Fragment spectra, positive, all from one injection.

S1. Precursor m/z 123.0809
55.9354 6
67.0551 17 C5H7+ (loss of C3H4O)
68.9830 15
73.9457 10
79.0550 100 C6H7+ (loss of C2H4O)
81.0706 40 C6H9+ (loss of C2H2O)
86.9934 38
87.9452 23
95.0497 34 C6H7O+ (loss of C2H4)
95.0861 12 C7H11+ (loss of CO)
105.0038 42
105.0341 16
105.9556 17
123.0809 44 precursor
-> Likely formula C8H10O ([M+H]+, ion C8H11O+). (p = 0.98). Elutes at 6.3 min.
Possible structures for C8H10O [M+H]+ (probability): 1-Phenylethanol, CC(O)c1ccccc1 (6%) | 4-Ethylphenol, CCc1ccc(O)cc1 (4%) | not listed (90%)

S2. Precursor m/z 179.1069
57.0708 27 C4H9+
59.0501 38 C3H7O+
89.9406 19
105.0340 9 C7H5O+ (loss of C4H10O)
105.9354 12
107.9509 9
119.0860 37 C9H11+ (loss of C2H4O2)
121.0653 16 C8H9O+ (loss of C3H6O)
123.0446 12 C7H7O2+ (loss of C4H8)
131.9510 9
137.0602 14 C8H9O2+ (loss of C3H6)
161.0965 41 C11H13O+ (loss of H2O)
161.9453 9
179.1071 100 precursor
-> Likely formula C11H14O2 ([M+H]+, ion C11H15O2+). (p = 0.94). Elutes at 6.4 min.
Possible structures for C11H14O2 [M+H]+ (probability): 4-tert-Butylbenzoic acid, CC(C)(C)c1ccc(C(=O)O)cc1 (10%) | 1-[4-(2-hydroxypropan-2-yl)phenyl]ethanone, CC(=O)c1ccc(C(C)(C)O)cc1 (3%) | 2-tert-butylbenzoic acid, CC(C)(C)c1ccccc1C(=O)O (3%) | not listed (84%)

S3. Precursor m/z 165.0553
90.9484 9
91.0549 11 C7H7+ (loss of C2H2O3)
95.0498 20 C6H7O+ (loss of C3H2O2)
109.1015 13
119.0496 32 C8H7O+ (loss of CH2O2)
119.0860 25
120.0813 9
123.0444 100 C7H7O2+ (loss of C2H2O)
137.0600 8 C8H9O2+ (loss of CO)
137.0963 8
146.9742 31
147.0443 27 C9H7O2+ (loss of H2O)
147.0808 10
165.0549 11 precursor
-> Composition C9H9O3+; not identified further. (p = 1.00). Elutes at 6.5 min.

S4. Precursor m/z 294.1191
70.0660 14
72.0816 4
84.0451 9 C4H6NO+
84.0815 9
86.0971 4
96.0448 4 C5H6NO+
98.0607 5 C5H8NO+
110.0719 4
116.0710 9
126.0554 27 C6H8NO2+
138.0552 100 C7H8NO2+
144.0659 21 C6H10NO3+
168.0658 18 C8H10NO3+
186.0767 11 C8H12NO4+
-> Putatively N-Acetylmuramic Acid (C11H19NO8, [M+H]+): CC(O)=NC1C(O)OC(CO)C(O)C1OC(C)C(=O)O. Class: Organic oxygen compounds / Organooxygen compounds. Elutes at 6.6 min.

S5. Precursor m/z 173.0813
67.0551 26 C5H7+
72.9380 19
81.0706 17 C6H9+ (loss of C2H4O4)
90.9484 49
95.0862 34 C7H11+ (loss of CH2O4)
109.0653 28 C7H9O+ (loss of CH2O2 + H2O)
109.1017 47
113.0602 18 C6H9O2+ (loss of C2H4O2)
131.9513 23
137.0601 41 C8H9O2+ (loss of 2 H2O)
149.9615 56
155.0706 100 C8H11O3+ (loss of H2O)
167.9719 16
173.0812 38 precursor
-> Composition C8H13O4+; not identified further. Possibly formed in the source. (p = 0.93). Elutes at 6.7 min.

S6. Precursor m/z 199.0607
55.0552 8 C4H7+
57.0708 7
69.0707 45 C5H9+
83.0862 12 C6H11+
95.0498 22 C6H7O+
97.1018 6
107.0862 6
111.1173 31
123.0445 18 C7H7O2+ (loss of C2H4O3)
128.9512 12
140.0471 100 C7H8O3+•
155.0706 26 C8H11O3+ (loss of CO2)
181.0493 7 C9H9O4+ (loss of H2O)
183.9126 6
-> Likely formula C9H10O5 ([M+H]+, ion C9H11O5+). (p = 0.97). Elutes at 6.7 min.
Possible structures for C9H10O5 [M+H]+ (probability): Syringic acid, COc1cc(C(=O)O)cc(OC)c1O (28%) | 3-Hydroxy-4,5-dimethoxybenzoic acid, COc1cc(C(=O)O)cc(O)c1OC (13%) | not listed (59%)

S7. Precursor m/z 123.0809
67.0551 17 C5H7+ (loss of C3H4O)
68.9830 8
73.9457 4
79.0550 84 C6H7+ (loss of C2H4O)
81.0706 36 C6H9+ (loss of C2H2O)
86.9934 21
87.9452 12
95.0498 31 C6H7O+ (loss of C2H4)
95.0861 11 C7H11+ (loss of CO)
105.0038 24
105.0341 14
105.0450 5
105.9556 10
123.0808 100 precursor
-> Likely formula C8H10O ([M+H]+, ion C8H11O+). (p = 0.98). Elutes at 6.9 min.
Possible structures for C8H10O [M+H]+ (probability): 1-Phenylethanol, CC(O)c1ccccc1 (6%) | 4-Ethylphenol, CCc1ccc(O)cc1 (4%) | not listed (90%)

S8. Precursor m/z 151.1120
59.0739 23
81.0707 30 C6H9+ (loss of C4H6O)
89.0604 40
93.0705 22 C7H9+ (loss of C3H6O)
105.0704 39 C8H9+ (loss of C2H6O)
107.0861 100 C8H11+ (loss of C2H4O)
109.0653 68 C7H9O+ (loss of C3H6)
109.1017 39 C8H13+ (loss of C2H2O)
123.9652 30
132.9585 69
133.0652 26
133.1017 22 C10H13+ (loss of H2O)
133.9504 66
151.1121 39 precursor
-> Composition C10H15O+; not identified further. (p = 0.98). Elutes at 7.1 min.

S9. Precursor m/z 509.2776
70.0660 12 C4H8N+
72.0816 6 C4H10N+
84.0815 14 C5H10N+
112.1126 44 C7H14N+
116.0711 6 C5H10NO2+
126.0555 4 C6H8NO2+
129.1390 100 C7H17N2+
138.0554 6 C7H8NO2+
155.1180 5 C8H15N2O+
364.1187 45 C21H18NO5+
435.1925 47 C25H27N2O5+ (loss of C3H10N2)
452.2194 4 C25H30N3O5+ (loss of C3H7N)
492.2507 24 C28H34N3O5+ (loss of NH3)
509.2776 81 precursor
-> Likely formula C28H36N4O5 ([M+H]+, ion C28H37N4O5+). (p = 0.95). Elutes at 7.1 min.

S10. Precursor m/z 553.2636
70.0660 45 C4H8N+
86.0608 19 C4H8NO+
116.0711 13 C5H10NO2+
138.0553 7 C7H8NO2+
143.0819 7 C6H11N2O2+
155.0819 9 C7H11N2O2+
171.0768 81 C7H11N2O3+
173.0925 13 C7H13N2O3+
211.1083 9 C10H15N2O3+
268.1300 16 C12H18N3O4+
286.1405 56 C12H20N3O5+
381.1772 8 C17H25N4O6+
383.1934 100 C17H27N4O6+
440.2162 6 C19H30N5O7+
-> Likely formula C24H36N6O9 ([M+H]+, ion C24H37N6O9+). (p = 0.92). Elutes at 7.2 min.
Possible structures for C24H36N6O9 [M+H]+ (probability): O=C(NCC(=O)N1CCCC1C(=O)N1CC(O)CC1C(=O)NCC(=O)N1CCCC1C(=O)O)C1CC(O)CN1 (in silico) (13%) | not listed (87%)

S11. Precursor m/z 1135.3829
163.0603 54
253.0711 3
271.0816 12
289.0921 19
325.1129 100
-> No confident match or formula. Elutes at 7.5 min.

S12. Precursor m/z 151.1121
81.0706 20 C6H9+ (loss of C4H6O)
89.0604 29
93.0705 20 C7H9+ (loss of C3H6O)
95.0861 24 C7H11+ (loss of C3H4O)
105.0705 32 C8H9+ (loss of C2H6O)
107.0861 100 C8H11+ (loss of C2H4O)
109.0653 70 C7H9O+ (loss of C3H6)
109.1017 29 C8H13+ (loss of C2H2O)
123.0810 22 C8H11O+ (loss of C2H4)
123.9649 33
132.9585 59
133.0651 26
133.9504 42
151.1121 34 precursor
-> Composition C10H15O+; not identified further. (p = 0.98). Elutes at 7.6 min.

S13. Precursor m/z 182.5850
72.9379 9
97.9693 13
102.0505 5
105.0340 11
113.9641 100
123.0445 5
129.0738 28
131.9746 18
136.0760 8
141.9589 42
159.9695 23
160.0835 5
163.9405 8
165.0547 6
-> Not annotated. Elutes at 7.6 min.

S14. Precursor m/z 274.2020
70.0660 10 C4H8N+
72.0816 3 C4H10N+
84.0450 2 C4H6NO+
84.0815 13 C5H10N+
86.0971 5 C5H12N+
110.0718 2
114.0665 2
116.0711 7 C5H10NO2+
120.0814 2 C8H10N+
129.1028 2
130.0868 3 C6H12NO2+
196.1700 3 C12H22NO+ (loss of C2H6O3)
256.1913 14 C14H26NO3+ (loss of H2O)
274.2019 100 precursor
-> Likely formula C14H27NO4 ([M+H]+, ion C14H28NO4+). (p = 0.81). Elutes at 7.6 min.
Possible structures for C14H27NO4 [M+H]+ (probability): 2-(nonylamino)pentanedioic acid, CCCCCCCCCNC(CCC(=O)O)C(=O)O (11%) | not listed (89%)

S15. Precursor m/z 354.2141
70.0660 25 C4H8N+
72.0815 7 C4H10N+
84.0815 16 C5H10N+
100.0762 11 C5H10NO+
110.0718 7 C5H8N3+
116.0710 14 C5H10NO2+
142.0978 31 C6H12N3O+
179.1183 8 C10H15N2O+
194.1293 9 C10H16N3O+
213.1238 12 C10H17N2O3+
222.1240 18 C11H16N3O2+
257.1614 11 C11H21N4O3+ (loss of C5H7NO)
295.1657 10 C15H23N2O4+ (loss of CH5N3)
354.2139 100 precursor
-> Likely formula C16H27N5O4 ([M+H]+, ion C16H28N5O4+). (p = 0.98). Elutes at 7.7 min.

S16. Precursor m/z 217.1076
69.0708 10 C5H9+
70.0659 4
83.0499 7 C5H7O+
84.0814 8
89.0604 16 C4H9O2+
101.0603 9 C5H9O2+
111.0446 51 C6H7O2+
111.1173 12 C8H15+
123.0795 33
129.0550 11 C6H9O3+ (loss of C4H8O2)
155.0706 75 C8H11O3+ (loss of C2H6O2)
173.0813 100 C8H13O4+ (loss of C2H4O)
199.0971 13 C10H15O4+ (loss of H2O)
217.1074 81 precursor
-> Composition C10H17O5+; not identified further. (p = 0.93). Elutes at 7.8 min.

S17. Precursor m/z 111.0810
55.0188 17 C3H3O+ (loss of C4H8)
55.0552 58 C4H7+ (loss of C3H4O)
56.9658 39
67.0552 19 C5H7+ (loss of C2H4O)
69.0708 56 C5H9+ (loss of C2H2O)
70.0134 14
79.0186 42
83.0499 48 C5H7O+ (loss of C2H4)
88.0049 32
88.0237 12
91.0550 19
93.0706 40 C7H9+ (loss of H2O)
97.0101 17
111.0810 100 precursor
-> Composition C7H11O+; not identified further. (p = 0.97). Elutes at 7.8 min.

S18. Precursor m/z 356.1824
70.0660 21 C4H8N+
72.0816 11 C4H10N+
84.0815 21 C5H10N+
86.0972 12 C5H12N+
110.0719 8 C5H8N3+
112.0511 8 C4H6N3O+
114.0667 100 C4H8N3O+
116.0711 17
292.1662 16 C15H22N3O3+ (loss of CH2O2 + H2O)
294.1822 19 C15H24N3O3+ (loss of CH2O3)
310.1772 9 C15H24N3O4+ (loss of CH2O2)
320.1614 38 C16H22N3O4+ (loss of 2 H2O)
338.1713 14 C16H24N3O5+ (loss of H2O)
356.1822 94 precursor
-> Composition C16H26N3O6+; not identified further. (p = 0.98). Elutes at 7.9 min.

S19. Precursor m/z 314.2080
70.0660 36 C4H8N+
72.0816 49 C4H10N+
84.0815 29 C5H10N+
86.0971 12 C5H12N+
100.0763 11 C5H10NO+
110.0718 8 C5H8N3+
116.0710 86 C5H10NO2+
176.0571 11
182.1180 16 C10H16NO2+
199.1446 100 C10H19N2O2+
215.1395 26 C10H19N2O3+ (loss of C5H9NO)
217.1550 10 C10H21N2O3+ (loss of C5H7NO)
297.1818 7 C15H25N2O4+ (loss of NH3)
314.2081 17 precursor
-> Likely formula C15H27N3O4 ([M+H]+, ion C15H28N3O4+). (p = 0.99). Elutes at 7.9 min.

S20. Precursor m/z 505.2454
70.0660 27 C4H8N+
84.0815 18 C5H10N+
86.0971 89 C5H12N+
104.0534 100 C4H10NS+
171.1131 21 C8H15N2O2+
172.0720 20 C6H10N3O3+
189.0699 18
209.1289 19 C11H17N2O2+
221.0959 24
227.1143 95
275.1181 15
285.1562 18 C12H21N4O4+
303.1130 30 C11H19N4O4S+
340.1987 42 C15H26N5O4+
-> Likely formula C20H36N6O7S ([M+H]+, ion C20H37N6O7S+). Class: Polypeptides. (p = 0.98). Elutes at 7.9 min.

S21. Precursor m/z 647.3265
70.0659 15 C4H8N+
74.0609 36 C3H8NO+
84.0451 23 C4H6NO+
86.0971 16 C5H12N+
116.0711 40 C5H10NO2+
126.0554 100 C6H8NO2+
138.0554 13 C7H8NO2+
186.0764 12 C8H12NO4+
200.1399 50 C9H18N3O2+
204.0872 43 C8H14NO5+
217.1188 58 C9H17N2O4+
228.1347 76 C10H18N3O3+
312.1582 15
329.1827 35
-> Composition C27H47N6O12+; not identified further. Class: Carboxylic acids and derivatives. (p = 1.00). Elutes at 7.9 min.

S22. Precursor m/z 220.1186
57.0709 4 C4H9+
72.0453 6 C3H6NO+
84.0815 19
85.0655 6 C5H9O+
86.0971 6 C5H12N+
90.0556 100 C3H8NO2+
98.0242 6 C4H4NO2+
103.0759 8 C5H11O2+
116.0347 15 C4H6NO3+
124.0762 7 C7H10NO+ (loss of C2H8O4)
142.0865 4 C7H12NO2+ (loss of C2H6O3)
184.0973 26 C9H14NO3+ (loss of 2 H2O)
202.1079 43 C9H16NO4+ (loss of H2O)
220.1184 43 precursor
-> Neutral formula C9H17NO5 ([M+H]+); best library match pantothenic acid, SMILES C(=O)(O)CCNC(=O)C(O)C(C)(C)CO. Belongs to Organic oxygen compounds / Organooxygen compounds. Elutes at 8.0 min.

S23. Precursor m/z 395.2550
70.0660 33 C4H8N+
72.0816 16 C4H10N+
84.0451 8 C4H6NO+
84.0815 33 C5H10N+
86.0972 22 C5H12N+
110.0718 12
116.0711 25 C5H10NO2+
128.0710 18 C6H10NO2+
129.1026 11 C6H13N2O+
130.0867 11 C6H12NO2+
207.1246 10 C9H19O5+
359.2337 8 C21H31N2O3+ (loss of 2 H2O)
377.2443 64 C21H33N2O4+ (loss of H2O)
395.2555 100 precursor
-> Tentative composition C21H35N2O5+. (p = 0.76). Elutes at 8.1 min.

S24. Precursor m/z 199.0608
55.0552 6 C4H7+
57.0708 5
69.0708 33 C5H9+
83.0863 8 C6H11+
84.0815 10
95.0498 19 C6H7O+
97.0655 4 C6H9O+
111.0810 6 C7H11O+ (loss of C2O4)
111.1173 19
123.0445 20 C7H7O2+ (loss of C2H4O3)
128.9511 9
140.0471 100 C7H8O3+•
155.0706 24 C8H11O3+ (loss of CO2)
181.0493 5 C9H9O4+ (loss of H2O)
-> Best formula C9H10O5 as [M+H]+; not identified further. Elutes at 8.1 min.

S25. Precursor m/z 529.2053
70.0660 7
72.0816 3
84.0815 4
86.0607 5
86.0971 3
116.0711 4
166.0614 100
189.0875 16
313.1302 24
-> Unassigned. Elutes at 8.1 min.

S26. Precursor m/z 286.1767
70.0296 8 C3H4NO+
70.0659 35 C4H8N+
72.0816 18 C4H10N+
84.0815 23 C5H10N+
86.0971 44 C5H12N+
110.0718 8 C5H8N3+
116.0710 100 C5H10NO2+
128.1073 15 C7H14NO+
129.1026 6 C6H13N2O+
143.1182 33 C7H15N2O+
181.0323 14
201.1240 21 C9H17N2O3+ (loss of C4H7NO)
223.0427 11
244.1296 19 C10H18N3O4+ (loss of C3H6)
-> Likely formula C13H23N3O4 ([M+H]+, ion C13H24N3O4+). Class: Carboxylic acids and derivatives. (p = 0.96). Elutes at 8.1 min.
Possible structures for C13H23N3O4 [M+H]+ (probability): Gly-Ile-Pro, CCC(C)C(NC(=O)CN)C(=O)N1CCCC1C(=O)O (33%) | CC(C)CC(N)C(=O)NCC(=O)N1CCCC1C(=O)O (4%) | Gly-Leu-Pro, CC(C)CC(NC(=O)CN)C(=O)N1CCCC1C(=O)O (4%) | not listed (59%)

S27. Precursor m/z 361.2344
70.0660 19 C4H8N+
72.0816 4 C4H10N+
84.0815 40 C5H10N+
86.0971 6 C5H12N+
110.0718 3
116.0710 7 C5H10NO2+
130.0866 58 C6H12NO2+
172.1336 12 C9H18NO2+
232.1547 19 C11H22NO4+
301.2129 67 C15H29N2O4+ (loss of C2H4O2)
314.1830 3
316.2127 4 C16H30NO5+ (loss of CH3NO)
343.2243 3
361.2339 100 precursor
-> Likely formula C17H32N2O6 ([M+H]+, ion C17H33N2O6+). (p = 0.78). Elutes at 8.2 min.

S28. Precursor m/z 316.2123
62.0610 4 C2H8NO+
70.0660 4 C4H8N+
84.0815 6 C5H10N+
102.0919 100 C5H12NO+
116.0711 7 C5H10NO2+
123.1172 21 C9H15+
128.1074 3
316.2124 48 precursor
-> Likely formula C16H29NO5 ([M+H]+, ion C16H30NO5+). Class: Fatty Acyls. (p = 0.97). Elutes at 8.2 min.
Possible structures for C16H29NO5 [M+H]+ (probability): COC(=O)CCC(=O)OCCN1C(C)(C)CC(O)CC1(C)C (10%) | CC1(C)CC(OC(=O)CCCC(=O)O)CC(C)(C)N1CCO (in silico) (4%) | COC(=O)CCC(=O)OC1CC(C)(C)N(CCO)C(C)(C)C1 (in silico) (4%) | not listed (82%)

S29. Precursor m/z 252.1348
70.0660 12 C4H8N+
72.0816 5 C4H10N+
84.0815 21 C5H10N+
86.0971 7 C5H12N+
110.0718 4 C5H8N3+
116.0710 5 C5H10NO2+
120.0812 3
130.0866 4
210.1605 4
234.1240 100 C12H16N3O2+ (loss of H2O)
-> Composition C12H18N3O3+; not identified further. (p = 0.95). Elutes at 8.2 min.

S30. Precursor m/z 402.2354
70.0660 14 C4H8N+
84.0815 12 C5H10N+
86.0971 14 C5H12N+
116.0712 8 C5H10NO2+
142.0978 22 C6H12N3O+
148.0609 7 C5H10NO4+
167.1547 9 C10H19N2+
202.1080 12 C9H16NO4+
210.1607 30 C11H20N3O+
238.1555 15 C12H20N3O2+
255.1822 13 C12H23N4O2+
273.1929 14 C12H25N4O3+
343.1872 7 C16H27N2O6+ (loss of CH5N3)
402.2363 100 precursor
-> Likely formula C17H31N5O6 ([M+H]+, ion C17H32N5O6+). (p = 0.94). Elutes at 8.2 min.

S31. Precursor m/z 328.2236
70.0660 39 C4H8N+
72.0816 40 C4H10N+
84.0452 6 C4H6NO+
84.0815 30 C5H10N+
86.0972 32 C5H12N+
98.9848 11
110.0718 13 C5H8N3+
116.0711 100 C5H10NO2+
129.1027 18 C6H13N2O+
130.0867 9 C6H12NO2+
185.1655 42 C10H21N2O+
196.1339 30 C11H18NO2+
213.1604 35 C11H21N2O2+
215.1397 7 C10H19N2O3+
-> Likely formula C16H29N3O4 ([M+H]+, ion C16H30N3O4+). (p = 0.96). Elutes at 8.2 min.

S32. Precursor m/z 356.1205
70.0660 14 C4H8N+
72.0816 8 C4H10N+
84.0815 15 C5H10N+
86.0971 7 C5H12N+
110.0718 9 C5H8N3+
114.0667 33 C4H8N3O+
116.0711 12 C5H10NO2+
156.0772 7 C6H10N3O2+
178.0728 28
224.0782 100 C8H10N5O3+
292.1667 6
294.1818 6
310.2133 7
320.1611 14
-> Likely formula C13H17N5O7 ([M+H]+, ion C13H18N5O7+). (p = 0.92). Elutes at 8.2 min.
Possible structures for C13H17N5O7 [M+H]+ (probability): CC(Nc1nc(O)c2ncn(C3OC(CO)C(O)C3O)c2n1)C(=O)O (39%) | CC(C(=O)O)C12N=CN(C3OC(CO)C(O)C3O)C1=NC(=N)NC2=O (4%) | not listed (57%)

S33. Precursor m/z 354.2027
70.0660 36 C4H8N+
72.0816 17 C4H10N+
84.0451 9 C4H6NO+
84.0815 42 C5H10N+
86.0971 17 C5H12N+
110.0718 14 C5H8N3+
114.0667 9 C4H8N3O+
116.0711 28 C5H10NO2+
129.1027 8 C6H13N2O+
130.0867 13 C6H12NO2+
156.0771 10 C6H10N3O2+
207.1132 17 C11H15N2O2+
308.1979 9 C16H26N3O3+ (loss of CH2O2)
354.2060 100 precursor
-> Composition C17H28N3O5+; not identified further. (p = 0.98). Elutes at 8.2 min.

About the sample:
Source: Mus musculus
MS platform: Q-Exactive
Study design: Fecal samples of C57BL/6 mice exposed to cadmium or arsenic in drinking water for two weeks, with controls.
Material: feces
Medium: drinking water
Time: 2 weeks exposure
Strain: C57BL/6
Method: nanoLC Q-Exactive positive DDA
Project: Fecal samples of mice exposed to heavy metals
